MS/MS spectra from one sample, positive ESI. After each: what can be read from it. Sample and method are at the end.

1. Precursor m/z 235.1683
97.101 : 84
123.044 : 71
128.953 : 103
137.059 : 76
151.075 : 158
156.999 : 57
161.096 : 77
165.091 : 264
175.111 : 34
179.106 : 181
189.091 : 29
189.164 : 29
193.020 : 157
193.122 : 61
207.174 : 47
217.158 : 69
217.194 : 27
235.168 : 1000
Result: Ion C15H23O2+, likely [M+H]+ of C15H22O2; structure open. RT 18.7 min.
Fragment ions: m/z 235.168 C15H23O2+ precursor | m/z 217.158 C15H21O+ (loss of H2O) | m/z 207.174 C14H23O+ (loss of CO) | m/z 193.122 C12H17O2+ (loss of C3H6) | m/z 189.164 C14H21+ (loss of CH2O2) | m/z 179.106 C11H15O2+ (loss of C4H8) | m/z 175.111 C12H15O+ (loss of C3H8O) | m/z 165.091 C10H13O2+ (loss of C5H10) | m/z 161.096 C11H13O+ (loss of C4H10O) | m/z 151.075 C9H11O2+ (loss of C6H12) | m/z 137.059 C8H9O2+ (loss of C7H14) | m/z 123.044 C7H7O2+ (loss of C8H16) | m/z 97.101 C7H13+ (loss of C8H10O2)

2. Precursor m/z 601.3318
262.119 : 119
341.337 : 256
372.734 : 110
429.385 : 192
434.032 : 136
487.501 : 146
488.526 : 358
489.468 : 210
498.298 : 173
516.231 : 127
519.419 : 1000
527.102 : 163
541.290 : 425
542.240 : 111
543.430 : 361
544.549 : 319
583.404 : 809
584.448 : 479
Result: No confident match or formula. RT 18.7 min.

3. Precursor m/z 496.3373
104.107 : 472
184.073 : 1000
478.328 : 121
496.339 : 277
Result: lysophosphatidylcholine; LPC 16:0; C24H50NO7P; [M+H]+. The spectrum gives chain length, not branching or attachment site. RT 18.7 min.
Fragment ions: m/z 496.339 C24H51NO7P+ precursor | m/z 478.328 C24H49NO6P+ (loss of H2O) | m/z 184.073 C5H15NO4P+ | m/z 104.107 C5H14NO+

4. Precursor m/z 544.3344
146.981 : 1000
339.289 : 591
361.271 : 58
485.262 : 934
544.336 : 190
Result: Ion C26H52NNaO7P+, likely [M+Na]+ of C26H52NO7P; structure open. Likely class: Glycerophospholipids. RT 18.8 min.
Fragment ions: m/z 544.336 C26H52NNaO7P+ precursor | m/z 485.262 C23H43NaO7P+ (loss of C3H9N) | m/z 361.271 C21H38NaO3+ (loss of C5H14NO4P) | m/z 339.289 C21H39O3+ | m/z 146.981 C2H5NaO4P+

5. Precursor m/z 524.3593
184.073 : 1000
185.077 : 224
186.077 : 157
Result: Unknown. RT 18.9 min.

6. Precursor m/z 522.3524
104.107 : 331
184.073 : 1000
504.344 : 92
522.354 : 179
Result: LPC 18:1, C26H52NO7P, [M+H]+; lysophosphatidylcholine by its class-specific fragments. The chain is known only by its carbons and double bonds. RT 19.7 min.
Fragment ions: m/z 522.354 C26H53NO7P+ precursor | m/z 504.344 C26H51NO6P+ (loss of H2O) | m/z 184.073 C5H15NO4P+ | m/z 104.107 C5H14NO+

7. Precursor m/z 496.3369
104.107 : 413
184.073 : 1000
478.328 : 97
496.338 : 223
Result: [M+H]+ of LPC 16:0, C24H50NO7P (rule-based lipid annotation). The spectrum gives chain length, not branching or attachment site. RT 19.8 min.
Fragment ions: m/z 496.338 C24H51NO7P+ precursor | m/z 478.328 C24H49NO6P+ (loss of H2O) | m/z 184.073 C5H15NO4P+ | m/z 104.107 C5H14NO+

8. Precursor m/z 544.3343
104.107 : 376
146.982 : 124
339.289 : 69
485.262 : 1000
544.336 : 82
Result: C26H52NO7P, seen as [M+Na]+: LPC 18:1. Compound class: lysophosphatidylcholine. RT 19.9 min.
Fragment ions: m/z 544.336 C26H52NNaO7P+ precursor | m/z 485.262 C23H43NaO7P+ (loss of C3H9N) | m/z 339.289 C21H39O3+ | m/z 146.982 C2H5NaO4P+ | m/z 104.107 C5H14NO+

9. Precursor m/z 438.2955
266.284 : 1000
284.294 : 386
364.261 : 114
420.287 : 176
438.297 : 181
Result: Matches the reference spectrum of LPE O-16:1: C21H44NO6P, ion [M+H]+. The chain is known only by its carbons and double bonds. Class: ether lysophosphatidylethanolamine. RT 20.7 min.
Fragment ions: m/z 438.297 C21H45NO6P+ precursor | m/z 420.287 C21H43NO5P+ (loss of H2O) | m/z 364.261 C18H39NO4P+ (loss of C3H6O2) | m/z 284.294 C18H38NO+ (loss of C3H7O5P) | m/z 266.284 C18H36N+ (loss of C3H9O6P)

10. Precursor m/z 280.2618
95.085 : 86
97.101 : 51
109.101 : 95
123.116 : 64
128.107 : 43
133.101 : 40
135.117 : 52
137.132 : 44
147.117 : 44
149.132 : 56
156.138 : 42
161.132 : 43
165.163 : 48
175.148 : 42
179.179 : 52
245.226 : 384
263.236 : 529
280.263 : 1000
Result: The ion is C18H34NO+. Likely class: Fatty Acyls. RT 20.8 min.
Fragment ions: m/z 280.263 C18H34NO+ precursor | m/z 263.236 C18H31O+ (loss of NH3) | m/z 245.226 C18H29+ (loss of H2O + NH3) | m/z 179.179 C13H23+ (loss of C5H11NO) | m/z 165.163 C12H21+ (loss of C6H13NO) | m/z 156.138 C9H18NO+ (loss of C9H16) | m/z 149.132 C11H17+ (loss of C7H17NO) | m/z 147.117 C11H15+ (loss of C7H19NO) | m/z 137.132 C10H17+ (loss of C8H17NO) | m/z 135.117 C10H15+ (loss of C8H19NO) | m/z 133.101 C10H13+ (loss of C8H21NO) | m/z 128.107 C7H14NO+ (loss of C11H20) | m/z 123.116 C9H15+ (loss of C9H19NO) | m/z 109.101 C8H13+ (loss of C10H21NO) | m/z 97.101 C7H13+ (loss of C11H21NO) | m/z 95.085 C7H11+ (loss of C11H23NO)

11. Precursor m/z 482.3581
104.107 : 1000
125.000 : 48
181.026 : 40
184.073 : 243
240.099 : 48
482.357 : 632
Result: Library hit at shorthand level: LPC O-16:0 | C24H52NO6P | [M+H]+. Ambiguous: PC O-16:0 fits too. Class: ether lysophosphatidylcholine. RT 20.9 min.
Fragment ions: m/z 482.357 C24H53NO6P+ precursor | m/z 240.099 C8H19NO5P+ | m/z 184.073 C5H15NO4P+ | m/z 181.026 C5H10O5P+ | m/z 125.000 C2H6O4P+ | m/z 104.107 C5H14NO+

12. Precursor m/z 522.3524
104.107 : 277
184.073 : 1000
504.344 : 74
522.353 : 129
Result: LPC 18:1, C26H52NO7P, [M+H]+; lysophosphatidylcholine by its class-specific fragments. RT 20.9 min.
Fragment ions: m/z 522.353 C26H53NO7P+ precursor | m/z 504.344 C26H51NO6P+ (loss of H2O) | m/z 184.073 C5H15NO4P+ | m/z 104.107 C5H14NO+

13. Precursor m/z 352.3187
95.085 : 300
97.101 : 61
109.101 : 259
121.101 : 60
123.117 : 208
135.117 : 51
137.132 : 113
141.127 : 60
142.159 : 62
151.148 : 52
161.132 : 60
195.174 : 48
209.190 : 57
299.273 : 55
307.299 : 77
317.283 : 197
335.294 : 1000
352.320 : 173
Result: The ion is C22H42NO2+. RT 21.1 min.
Fragment ions: m/z 352.320 C22H42NO2+ precursor | m/z 335.294 C22H39O2+ (loss of NH3) | m/z 317.283 C22H37O+ (loss of H2O + NH3) | m/z 307.299 C21H39O+ (loss of CH3NO) | m/z 299.273 C22H35+ (loss of 2 H2O + NH3) | m/z 209.190 C14H25O+ (loss of C8H17NO) | m/z 195.174 C13H23O+ (loss of C9H19NO) | m/z 161.132 C12H17+ (loss of C10H25NO2) | m/z 151.148 C11H19+ | m/z 142.159 C9H20N+ | m/z 141.127 C9H17O+ | m/z 137.132 C10H17+ | m/z 135.117 C10H15+ | m/z 123.117 C9H15+ | m/z 121.101 C9H13+ | m/z 109.101 C8H13+ | m/z 97.101 C7H13+ | m/z 95.085 C7H11+

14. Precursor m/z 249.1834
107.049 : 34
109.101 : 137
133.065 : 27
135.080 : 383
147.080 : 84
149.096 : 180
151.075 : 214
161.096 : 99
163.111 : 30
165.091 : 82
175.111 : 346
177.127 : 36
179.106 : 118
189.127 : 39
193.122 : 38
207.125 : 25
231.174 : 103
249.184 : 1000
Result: Ion C16H25O2+, likely [M+H]+ of C16H24O2; structure open. RT 21.4 min.
Fragment ions: m/z 249.184 C16H25O2+ precursor | m/z 231.174 C16H23O+ (loss of H2O) | m/z 193.122 C12H17O2+ (loss of C4H8) | m/z 189.127 C13H17O+ (loss of C3H8O) | m/z 179.106 C11H15O2+ (loss of C5H10) | m/z 177.127 C12H17O+ (loss of C4H8O) | m/z 175.111 C12H15O+ (loss of C4H10O) | m/z 165.091 C10H13O2+ (loss of C6H12) | m/z 163.111 C11H15O+ (loss of C5H10O) | m/z 161.096 C11H13O+ (loss of C5H12O) | m/z 151.075 C9H11O2+ (loss of C7H14) | m/z 149.096 C10H13O+ (loss of C6H12O) | m/z 147.080 C10H11O+ (loss of C6H14O) | m/z 135.080 C9H11O+ (loss of C7H14O) | m/z 133.065 C9H9O+ (loss of C7H16O) | m/z 109.101 C8H13+ (loss of C8H12O2) | m/z 107.049 C7H7O+ (loss of C9H18O)

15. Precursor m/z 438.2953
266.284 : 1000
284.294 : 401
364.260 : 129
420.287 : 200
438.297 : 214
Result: [M+H]+ of LPE O-16:1, C21H44NO6P; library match, given at the level the spectrum supports. Class: ether lysophosphatidylethanolamine. RT 21.8 min.
Fragment ions: m/z 438.297 C21H45NO6P+ precursor | m/z 420.287 C21H43NO5P+ (loss of H2O) | m/z 364.260 C18H39NO4P+ (loss of C3H6O2) | m/z 284.294 C18H38NO+ (loss of C3H7O5P) | m/z 266.284 C18H36N+ (loss of C3H9O6P)

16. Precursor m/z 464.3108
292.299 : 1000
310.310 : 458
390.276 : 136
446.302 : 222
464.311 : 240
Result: Lipid LPE O-18:2 (C23H46NO6P, [M+H]+); chains and positions are not fixed. RT 22.2 min.
Fragment ions: m/z 464.311 C23H47NO6P+ precursor | m/z 446.302 C23H45NO5P+ (loss of H2O) | m/z 390.276 C20H41NO4P+ (loss of C3H6O2) | m/z 310.310 C20H40NO+ (loss of C3H7O5P) | m/z 292.299 C20H38N+ (loss of C3H9O6P)

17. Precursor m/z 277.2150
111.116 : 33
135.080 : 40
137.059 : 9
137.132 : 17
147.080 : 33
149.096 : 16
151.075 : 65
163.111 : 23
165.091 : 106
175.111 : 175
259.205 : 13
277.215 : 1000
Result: The ion is C18H29O2+. RT 22.6 min.
Fragment ions: m/z 277.215 C18H29O2+ precursor | m/z 259.205 C18H27O+ (loss of H2O) | m/z 175.111 C12H15O+ (loss of C6H14O) | m/z 165.091 C10H13O2+ (loss of C8H16) | m/z 163.111 C11H15O+ (loss of C7H14O) | m/z 151.075 C9H11O2+ (loss of C9H18) | m/z 149.096 C10H13O+ (loss of C8H16O) | m/z 147.080 C10H11O+ (loss of C8H18O) | m/z 137.132 C10H17+ (loss of C8H12O2) | m/z 137.059 C8H9O2+ (loss of C10H20) | m/z 135.080 C9H11O+ (loss of C9H18O) | m/z 111.116 C8H15+ (loss of C10H14O2)

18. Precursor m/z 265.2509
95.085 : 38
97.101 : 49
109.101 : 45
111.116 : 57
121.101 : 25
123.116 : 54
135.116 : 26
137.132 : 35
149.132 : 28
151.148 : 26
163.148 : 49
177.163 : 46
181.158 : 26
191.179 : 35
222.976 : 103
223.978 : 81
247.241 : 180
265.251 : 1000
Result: The ion is C18H33O+. Likely class: Fatty Acyls. RT 23.6 min.
Fragment ions: m/z 265.251 C18H33O+ precursor | m/z 247.241 C18H31+ (loss of H2O) | m/z 191.179 C14H23+ (loss of C4H10O) | m/z 181.158 C12H21O+ (loss of C6H12) | m/z 177.163 C13H21+ (loss of C5H12O) | m/z 163.148 C12H19+ (loss of C6H14O) | m/z 151.148 C11H19+ (loss of C7H14O) | m/z 149.132 C11H17+ (loss of C7H16O) | m/z 137.132 C10H17+ (loss of C8H16O) | m/z 135.116 C10H15+ (loss of C8H18O) | m/z 123.116 C9H15+ (loss of C9H18O) | m/z 121.101 C9H13+ (loss of C9H20O) | m/z 111.116 C8H15+ (loss of C10H18O) | m/z 109.101 C8H13+ (loss of C10H20O) | m/z 97.101 C7H13+ (loss of C11H20O) | m/z 95.085 C7H11+ (loss of C11H22O)

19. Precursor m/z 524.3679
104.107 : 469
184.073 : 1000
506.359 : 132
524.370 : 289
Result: Level 3: LPC 18:0 | C26H54NO7P | [M+H]+. RT 23.6 min.
Fragment ions: m/z 524.370 C26H55NO7P+ precursor | m/z 506.359 C26H53NO6P+ (loss of H2O) | m/z 184.073 C5H15NO4P+ | m/z 104.107 C5H14NO+

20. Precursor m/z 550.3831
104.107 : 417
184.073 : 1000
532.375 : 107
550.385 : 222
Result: Fragments are those of a lysophosphatidylcholine. Mass fits LPC 20:1, C28H56NO7P, as [M+H]+. RT 24.2 min.
Fragment ions: m/z 550.385 C28H57NO7P+ precursor | m/z 532.375 C28H55NO6P+ (loss of H2O) | m/z 184.073 C5H15NO4P+ | m/z 104.107 C5H14NO+

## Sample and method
Source: Homo sapiens
MS platform: LTQ Orbitrap Velos
Preparation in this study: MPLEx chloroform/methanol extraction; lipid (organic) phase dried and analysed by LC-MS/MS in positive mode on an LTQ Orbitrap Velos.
Time: 0 hours
Treatment: MERS-CoV delta35 mutant infection
Method: lipidomics, positive mode
Material: Calu-3 2B4 cells
Project: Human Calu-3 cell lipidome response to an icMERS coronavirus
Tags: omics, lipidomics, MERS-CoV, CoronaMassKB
